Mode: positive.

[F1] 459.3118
(67.0547 11) C5H7+|(69.0703 15) C5H9+|(71.0496 12) C4H7O+
(81.0702 41) C6H9+|(83.0494 10) C5H7O+|(83.0858 8) C6H11+
(93.0700 26) C7H9+|(95.0857 40) C7H11+|(105.0701 15) C8H9+
(107.0857 26) C8H11+|(109.1014 43) C8H13+|(119.0858 29) C9H11+
(121.1014 28)|(123.1172 18) C9H15+|(127.1119 8) C8H15O+
(133.1015 21) C10H13+|(135.1171 44) C10H15+|(141.0548 27) C7H9O3+
(147.1171 14) C11H15+|(149.0964 13) C10H13O+|(149.1326 14) C11H17+
(151.0757 67) C9H11O2+|(153.1277 14) C10H17O+|(159.1172 9) C12H15+
(165.0911 27) C10H13O2+|(166.0947 14)|(167.0705 100) C9H11O3+
(168.0739 11)|(175.1485 10) C13H19+|(189.1279 11) C13H17O+
(191.1070 55) C12H15O2+|(203.1801 9) C15H23+|(205.0864 8) C12H13O3+
(205.1225 16) C13H17O2+|(207.1019 14) C12H15O3+|(215.1068 8) C14H15O2+
Assignment: Composition C28H43O5+; not identified further. Class: Prenol lipids. (p = 0.95). Eluted at 326 s.

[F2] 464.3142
(55.0548 5) C4H7+|(56.0500 3)|(58.0657 3)
(62.0605 3)|(67.0547 8) C5H7+|(69.0703 8) C5H9+
(70.0655 5) C4H8N+|(81.0701 14) C6H9+|(83.0858 6) C6H11+
(84.0810 11) C5H10N+|(93.0700 3)|(95.0857 11) C7H11+
(97.1013 5) C7H13+|(98.9844 9) H4O4P+|(109.1014 10) C8H13+
(123.1170 3)|(142.0266 6) C2H9NO4P+|(149.0964 10) C10H13O+
(155.0105 10) C3H8O5P+|(173.0212 7) C3H10O6P+|(189.1276 5) C13H17O+
(292.3002 100) C20H38N+|(293.3035 24)|(310.3108 71) C20H40NO+
(311.3142 14)|(390.2776 6) C20H41NO4P+|(446.3036 20) C23H45NO5P+
(447.3065 5)|(464.3142 20) precursor
Assignment: Likely formula C23H46NO6P ([M+H]+, ion C23H47NO6P+). Class: Glycerophospholipids. (p = 0.96). Eluted at 319 s.
Chance of each structure for C23H46NO6P [M+H]+: 0.13 CCCCCC=CCC=CCCCCCCCCNCCOP(=O)(O)OCC(O)CO (in silico) | 0.87 none of these

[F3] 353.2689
(55.0548 15) C4H7+|(57.0340 12) C3H5O+|(57.0704 15) C4H9+
(67.0547 50) C5H7+|(69.0703 22) C5H9+|(71.0859 82) C5H11+
(79.0546 22) C6H7+|(81.0701 82) C6H9+|(83.0857 19) C6H11+
(91.0543 12) C7H7+|(93.0699 37) C7H9+|(95.0856 68) C7H11+
(97.1013 18) C7H13+|(99.0806 49) C6H11O+|(105.0700 16) C8H9+
(107.0857 32) C8H11+|(109.1013 39) C8H13+|(119.0857 15) C9H11+
(121.1014 28)|(123.1169 20) C9H15+|(125.0964 11) C8H13O+
(131.0856 13) C10H11+|(133.1016 11) C10H13+|(135.1170 35) C10H15+
(137.1328 10) C10H17+|(145.1014 13) C11H13+|(147.1170 37) C11H15+
(149.1328 27) C11H17+|(161.1326 16) C12H17+|(163.1483 27) C12H19+
(165.1277 13) C11H17O+|(173.1328 17) C13H17+|(243.2110 29) C18H27+
(261.2216 45) C18H29O+|(279.2321 26) C18H31O2+|(353.2680 100) precursor
Assignment: Composition C21H37O4+; not identified further. (p = 1.00). Eluted at 316 s.

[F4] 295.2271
(55.0548 5) C4H7+|(67.0546 16) C5H7+|(69.0703 7) C5H9+
(71.0859 40) C5H11+|(79.0545 19) C6H7+|(81.0701 29) C6H9+
(83.0494 4) C5H7O+|(83.0858 7) C6H11+|(91.0544 10) C7H7+
(93.0700 36) C7H9+|(95.0856 22) C7H11+|(97.0650 4) C6H9O+
(99.0806 25) C6H11O+|(105.0700 10) C8H9+|(107.0493 4) C7H7O+
(107.0857 23) C8H11+|(109.1014 7) C8H13+|(119.0857 9) C9H11+
(121.1013 29)|(133.1014 10) C10H13+|(135.1170 38) C10H15+
(136.1204 4)|(137.0962 4) C9H13O+|(141.0912 4) C8H13O2+
(145.1013 4) C11H13+|(147.1170 4) C11H15+|(149.1327 11) C11H17+
(151.1119 11) C10H15O+|(159.1171 3) C12H15+|(161.1327 11) C12H17+
(163.1119 5) C11H15O+|(179.1432 100) C12H19O+|(180.1465 13)
(221.1175 5)|(277.2166 25) C18H29O2+|(278.2199 5)
Assignment: Lipid FA 18:3;O (C18H30O3, [M+H]+), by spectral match. Belongs to fatty acid. Eluted at 322 s.

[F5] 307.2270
(57.0704 28) C4H9+|(67.0547 53) C5H7+|(69.0703 33) C5H9+
(71.0859 36) C5H11+|(79.0545 35) C6H7+|(81.0701 87) C6H9+
(83.0858 25) C6H11+|(89.0598 86)|(91.0543 33) C7H7+
(93.0700 62) C7H9+|(95.0493 32) C6H7O+|(95.0856 63) C7H11+
(105.0700 43) C8H9+|(107.0856 55) C8H11+|(109.0651 21) C7H9O+
(109.1013 33) C8H13+|(119.0857 56) C9H11+|(121.1012 43)
(131.0856 29) C10H11+|(133.0861 24)|(133.1013 62) C10H13+
(135.1169 28) C10H15+|(137.0964 29) C9H13O+|(145.1015 47) C11H13+
(147.1170 54) C11H15+|(149.0963 28) C10H13O+|(151.0968 63)
(159.1171 28) C12H15+|(161.1328 21) C12H17+|(163.1121 22) C11H15O+
(173.1328 26) C13H17+|(185.1324 22)|(219.1749 22) C15H23O+
(275.2010 100) C18H27O2+|(291.2531 25)|(307.2274 27) precursor
Assignment: Composition C19H31O3+; not identified further. (p = 1.00). Eluted at 315 s.

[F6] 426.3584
(60.0813 14) C3H10N+|(85.0286 100) C4H5O2+|(86.0320 4)
(426.3584 19) precursor
Assignment: Composition C25H48NO4+; not identified further. Class: Fatty Acyls. (p = 1.00). Eluted at 325 s.

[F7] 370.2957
(67.0546 31) C5H7+|(69.0703 14) C5H9+|(71.0859 100) C5H11+
(79.0546 13) C6H7+|(81.0701 62) C6H9+|(83.0858 14) C6H11+
(91.0544 16) C7H7+|(93.0701 18) C7H9+|(95.0856 52) C7H11+
(97.1013 9) C7H13+|(99.0806 68) C6H11O+|(105.0701 17) C8H9+
(107.0857 21) C8H11+|(109.1013 27) C8H13+|(119.0857 16) C9H11+
(121.1013 21)|(123.1170 15) C9H15+|(131.0858 11) C10H11+
(135.1170 19) C10H15+|(137.1327 9) C10H17+|(145.1013 12) C11H13+
(147.1170 68) C11H15+|(149.1327 10) C11H17+|(153.1276 14) C10H17O+
(161.1327 15) C12H17+|(163.1120 14) C11H15O+|(163.1483 26) C12H19+
(165.1277 33) C11H17O+|(173.1177 11) C9H17O3+|(173.1329 12) C13H17+
(181.1591 16) C12H21O+|(243.2110 29) C18H27+|(261.2215 26) C18H29O+
(279.2322 62) C18H31O2+|(353.2693 58) C21H37O4+|(354.2726 8)
Assignment: Likely formula C21H36O4 ([M+NH4]+, ion C21H40NO4+). (p = 0.93). Eluted at 315 s.
Chance of each structure for C21H36O4 [M+NH4]+: 0.09 CCCCCC1OC1CC=CCCCCCCCC(=O)OCC1CO1 (in silico) | 0.91 none of these

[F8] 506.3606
(60.0813 9) C3H10N+|(86.0966 46) C5H12N+|(104.1071 100) C5H14NO+
(105.1105 5)|(125.0000 30) C2H6O4P+|(181.0262 14) C5H10O5P+
(184.0735 29) C5H15NO4P+|(240.0998 9) C8H19NO5P+|(506.3610 13) precursor
Assignment: Likely formula C26H52NO6P ([M+H]+, ion C26H53NO6P+). Class: Glycerophospholipids. (p = 0.94). Eluted at 321 s.

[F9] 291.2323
(55.0548 23) C4H7+|(57.0704 13) C4H9+|(67.0547 43) C5H7+
(69.0703 26) C5H9+|(79.0545 52) C6H7+|(81.0701 56) C6H9+
(83.0857 18) C6H11+|(85.0650 14) C5H9O+|(91.0542 25) C7H7+
(93.0700 89) C7H9+|(95.0857 54) C7H11+|(105.0701 33) C8H9+
(107.0857 66) C8H11+|(109.0650 10) C7H9O+|(109.1013 23) C8H13+
(119.0857 39) C9H11+|(121.1014 56)|(123.1170 12) C9H15+
(131.0858 20) C10H11+|(133.1013 35) C10H13+|(135.1170 51) C10H15+
(145.1016 15) C11H13+|(147.1170 35) C11H15+|(149.1328 41) C11H17+
(159.1170 11) C12H15+|(161.0964 11) C11H13O+|(161.1327 31) C12H17+
(163.1483 27) C12H19+|(171.1171 13)|(173.1325 11) C13H17+
(175.1118 15) C12H15O+|(175.1483 31) C13H19+|(217.1956 20) C16H25+
(241.1955 22) C18H25+|(259.2061 29) C18H27O+|(291.2321 100) precursor
Assignment: Composition C19H31O2+; not identified further. Class: Fatty Acyls. (p = 1.00). Eluted at 327 s.

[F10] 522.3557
(60.0813 6) C3H10N+|(86.0966 21) C5H12N+|(104.1071 90) C5H14NO+
(105.1105 4)|(125.0000 7) C2H6O4P+|(184.0735 100) C5H15NO4P+
(185.0770 5)|(522.3558 4) precursor
Assignment: lysophosphatidylcholine; LPC 18:1; C26H52NO7P; [M+H]+. Eluted at 317 s.

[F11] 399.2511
(55.0548 43) C4H7+|(56.0107 3)|(57.0704 86) C4H9+
(59.0497 9) C3H7O+|(60.0813 6)|(74.0967 20)
(80.9481 5)|(81.0701 5) C6H9+|(83.0858 39) C6H11+
(85.0286 67) C4H5O2+|(91.8919 9)|(95.0857 5) C7H11+
(98.9843 18) H4O4P+|(101.0964 38) C6H13O+|(109.1013 4) C8H13+
(125.0003 4) C2H6O4P+|(137.0601 4) C8H9O2+|(142.1133 4)
(143.0105 15) C2H8O5P+|(144.8722 4)|(186.1396 4)
(191.9865 5)|(199.0733 100) C6H16O5P+|(200.0766 7)
(205.0083 5)|(216.2403 5)|(217.7566 4)
(247.1325 6)|(299.1627 23) C12H28O6P+|(305.2486 4)
(311.2956 4)|(333.2476 4)|(341.2700 6)
(399.2513 24) precursor
Assignment: [M+H]+ of C18H39O7P: Tri(butoxyethyl)phosphate, CCCCOCCOP(=O)(OCCOCCCC)OCCOCCCC. Class: Organic phosphoric acids and derivatives. (p = 0.92). Eluted at 328 s.
Chance of each structure for C18H39O7P [M+H]+: 0.92 Tri(butoxyethyl)phosphate, CCCCOCCOP(=O)(OCCOCCCC)OCCOCCCC | 0.08 none of these

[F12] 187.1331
(55.0548 3)|(59.0497 4) C3H7O+|(67.0547 51) C5H7+
(71.0496 5) C4H7O+|(81.0702 8) C6H9+|(83.0858 4) C6H11+
(91.0543 4)|(95.0857 7) C7H11+|(109.1014 100) C8H13+
(110.1047 8)|(111.0805 3)|(116.9520 11)
(117.9597 7)|(118.9676 12)|(119.0858 5) C9H11+
(119.9754 14)|(134.9625 3)|(137.0963 4)
(155.1070 14) C9H15O2+|(163.9651 4)|(173.1175 15) C9H17O3+
Assignment: Likely formula C10H18O3 ([M+H]+, ion C10H19O3+). (p = 0.96). Eluted at 327 s.
Chance of each structure for C10H18O3 [M+H]+: 0.22 Methyl 9-oxononanoate, COC(=O)CCCCCCCC=O | 0.78 none of these

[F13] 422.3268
(60.0813 10) C3H10N+|(67.0547 7) C5H7+|(69.0703 7) C5H9+
(81.0701 18) C6H9+|(85.0286 100) C4H5O2+|(93.0700 9) C7H9+
(95.0857 16) C7H11+|(105.0701 7) C8H9+|(107.0857 13) C8H11+
(109.1013 13) C8H13+|(121.1013 12)|(123.0441 6) C7H7O2+
(123.1170 9) C9H15+|(133.1014 7) C10H13+|(145.1015 28) C11H13+
(147.1172 11) C11H15+|(149.0964 8) C10H13O+|(149.1327 15) C11H17+
(159.1172 6) C12H15+|(165.0912 10) C10H13O2+|(199.1484 8) C15H19+
(201.1639 8) C15H21+|(213.1645 7) C16H21+|(215.1800 14) C16H23+
(309.2582 60) C23H33+|(310.2607 15)|(337.2529 19) C24H33O+
(355.2637 40) C24H35O2+|(356.2671 9)|(365.2688 8) C22H37O4+
(369.2794 12) C25H37O2+|(373.2740 35) C24H37O3+|(374.2772 16)
(387.2902 7) C25H39O3+|(405.3002 29) C25H41O4+|(406.3026 8)
Assignment: Level 3: CAR 18:3 | C25H43NO4 | [M+H]+. Eluted at 320 s.

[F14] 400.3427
(60.0813 13) C3H10N+|(85.0286 100) C4H5O2+|(86.0319 4)
(341.2691 4) C20H37O4+|(400.3427 31) precursor
Assignment: Composition C23H46NO4+; not identified further. Class: Fatty Acyls. (p = 1.00). Eluted at 320 s.

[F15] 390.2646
(57.0705 5) C4H9+|(71.0859 7) C5H11+|(81.0702 6) C6H9+
(93.0701 4)|(95.0857 7) C7H11+|(105.0700 4)
(107.0858 5) C8H11+|(109.1013 4)|(119.0859 4)
(121.1013 9)|(133.1013 5) C10H13+|(147.1171 5) C11H15+
(149.0236 38) C8H5O3+|(151.0756 100) C9H11O2+|(152.0789 10)
(159.1170 3)|(161.1327 20) C12H17+|(163.0757 3)
(165.0912 12) C10H13O2+|(167.0340 3)|(177.0912 7) C11H13O2+
(189.0914 4) C12H13O2+|(189.1640 4)|(191.1068 83) C12H15O2+
(192.1102 9)|(203.1070 3)|(205.1226 10) C13H17O2+
(217.1590 10) C15H21O+|(231.1382 13) C15H19O2+|(235.1696 17) C15H23O2+
(355.2276 3)|(373.2374 5) C23H33O4+
Assignment: Composition C23H36NO4+; not identified further. Class: Prenol lipids. (p = 1.00). Eluted at 319 s.

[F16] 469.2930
(57.0341 7) C3H5O+|(57.0705 7) C4H9+|(59.0497 12) C3H7O+
(69.0704 4)|(71.0859 6) C5H11+|(75.0448 3)
(81.0702 7) C6H9+|(83.0859 5) C6H11+|(85.0286 7) C4H5O2+
(85.1016 4)|(95.0856 7) C7H11+|(97.1012 7) C7H13+
(98.9843 51) H4O4P+|(109.1015 5) C8H13+|(111.1169 5) C8H15+
(129.0745 3)|(131.0704 4) C6H11O3+|(133.0859 3)
(135.1169 3)|(155.0107 100) C3H8O5P+|(156.0138 4)
(165.0920 4)|(173.0214 19) C3H10O6P+|(229.0480 13) C6H14O7P+
(401.1613 4)|(469.2950 4) precursor
Assignment: Lipid LPG O-16:1 (C22H45O8P, [M+H]+); chains and positions are not fixed. (p = 0.91). Eluted at 324 s.

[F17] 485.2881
(57.0704 13)|(71.0859 11)|(81.0701 5)
(83.0857 5)|(85.1014 7)|(95.0856 8)
(98.9843 7)|(109.1013 5) C8H13+|(155.0106 16) C3H8O5P+
(313.2740 100) C19H37O3+|(314.2774 22)
Assignment: C22H45O9P, [M+H]+: LPG 16:0 or an isomer (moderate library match). Class: lysophosphatidylglycerol. Eluted at 318 s.

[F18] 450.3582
(55.0548 7) C4H7+|(57.0341 5) C3H5O+|(60.0813 24) C3H10N+
(67.0547 22) C5H7+|(69.0703 12) C5H9+|(79.0544 6) C6H7+
(81.0702 33) C6H9+|(83.0858 7) C6H11+|(85.0286 100) C4H5O2+
(86.0319 4)|(91.0545 3)|(93.0701 5) C7H9+
(95.0857 26) C7H11+|(96.0890 4)|(97.1014 6) C7H13+
(107.0858 6) C8H11+|(109.0649 4)|(109.1013 19) C8H13+
(121.1014 8)|(122.1046 3)|(123.0442 7) C7H7O2+
(123.1170 7) C9H15+|(133.1012 5) C10H13+|(135.1171 5) C10H15+
(137.0599 10) C8H9O2+|(137.1329 5) C10H17+|(144.1025 4)
(149.0964 3)|(149.1327 3)|(163.1480 3)
(165.0911 4)|(173.1326 4)|(177.0911 3)
(191.1070 4) C12H15O2+|(280.3008 5) C19H38N+|(450.3588 38) precursor
Assignment: Composition C27H48NO4+; not identified further. Class: Fatty Acyls. (p = 1.00). Eluted at 320 s.

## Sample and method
Sample origin: Mus musculus
Instrument: Q Exactive
Preparation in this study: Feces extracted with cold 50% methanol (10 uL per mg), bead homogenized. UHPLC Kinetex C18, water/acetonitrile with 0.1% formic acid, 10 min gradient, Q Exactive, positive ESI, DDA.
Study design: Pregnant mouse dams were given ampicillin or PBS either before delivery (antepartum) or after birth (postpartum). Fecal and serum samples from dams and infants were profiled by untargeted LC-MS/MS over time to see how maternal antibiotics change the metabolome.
Material: feces
Method: C18 positive mode DDA Q Exactive
Data set: Maternal Infant Mouse Antibiotics
